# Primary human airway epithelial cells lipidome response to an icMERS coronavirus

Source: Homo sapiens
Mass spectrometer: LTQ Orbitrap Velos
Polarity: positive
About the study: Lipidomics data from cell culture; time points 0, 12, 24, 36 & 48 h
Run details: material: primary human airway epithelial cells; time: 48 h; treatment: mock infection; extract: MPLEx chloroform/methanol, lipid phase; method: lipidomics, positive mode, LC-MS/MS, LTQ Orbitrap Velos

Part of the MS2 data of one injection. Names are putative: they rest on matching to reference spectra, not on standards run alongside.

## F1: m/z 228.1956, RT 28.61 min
95.085 56 C7H11+
97.101 22 C7H13+
109.101 56 C8H13+
119.085 16 C9H11+
133.101 19 C10H13+
175.148 100 C13H19+
193.158 60 C13H21O+
210.185 73 C13H24NO+
211.169 27 C13H23O2+
228.195 67 precursor
Annotation: Ion formula C13H26NO2+; adduct and structure open. Likely class: Fatty Acyls. Confidence 1.00.

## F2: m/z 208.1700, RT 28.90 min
91.054 5 C7H7+
92.058 3
93.070 3 C7H9+
107.085 6 C8H11+
130.073 4
149.132 7 C11H17+
163.148 7 C12H19+
173.132 26 C13H17+
191.143 33 C13H19O+
208.169 100 precursor
Annotation: Ion formula C13H22NO+; adduct and structure open. Confidence 0.99.

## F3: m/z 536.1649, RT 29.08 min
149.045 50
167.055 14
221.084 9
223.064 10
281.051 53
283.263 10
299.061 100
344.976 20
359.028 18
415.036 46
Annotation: No confident match or formula.

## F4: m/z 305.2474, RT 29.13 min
109.131 12
135.044 39 C8H7O2+
149.115 15
151.075 26 C9H11O2+
161.154 13 C9H21O2+
165.210 20
175.090 80
177.117 18
203.076 20
287.238 100 C20H31O+
Annotation: Ion formula C20H33O2+; adduct and structure open. Confidence 0.99.
Candidates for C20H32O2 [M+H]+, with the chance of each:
- Drostanolone, CC1CC2(C)C(CCC3C4CCC(O)C4(C)CCC32)CC1=O (0.25)
- mestanolone, CC12CCC(=O)CC1CCC1C2CCC2(C)C1CCC2(C)O (0.03)
- none of these (0.72)

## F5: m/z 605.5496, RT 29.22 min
95.085 41 C7H11+
97.101 24 C7H13+
109.101 27 C8H13+
111.117 13 C8H15+
121.101 14 C9H13+
123.117 15 C9H15+
135.117 17 C10H15+
149.132 9 C11H17+
265.252 18 C18H33O+
605.550 100 precursor
Annotation: Ion formula C39H73O4+; adduct and structure open. Likely class: Glycerolipids. Confidence 1.00.

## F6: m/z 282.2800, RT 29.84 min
95.085 7 C7H11+
97.101 8 C7H13+
109.101 6 C8H13+
111.117 5 C8H15+
114.091 4 C6H12NO+
135.117 5 C10H15+
238.252 8
247.241 11 C18H31+
265.252 10 C18H33O+
282.278 100 precursor
Annotation: Lipid FA 18:1 amide (C18H35NO, [M+H]+), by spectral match. Class: fatty acid amide.

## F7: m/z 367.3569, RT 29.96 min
95.085 61 C7H11+
97.101 62 C7H13+
109.101 94 C8H13+
111.117 52 C8H15+
112.112 31
123.117 100 C9H15+
137.132 53 C10H17+
149.132 21 C11H17+
151.148 43 C11H19+
322.310 22
Annotation: Ion C24H47O2+, likely [M+H]+ of C24H46O2; structure open. Confidence 0.95.

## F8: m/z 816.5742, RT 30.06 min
116.107 3
124.999 2
184.073 100 C5H15NO4P+
185.077 8
186.076 3
631.567 14 C41H75O4+
729.479 7
Annotation: [M+H]+ of PS 38:2, C44H82NO10P. Confidence 0.93.
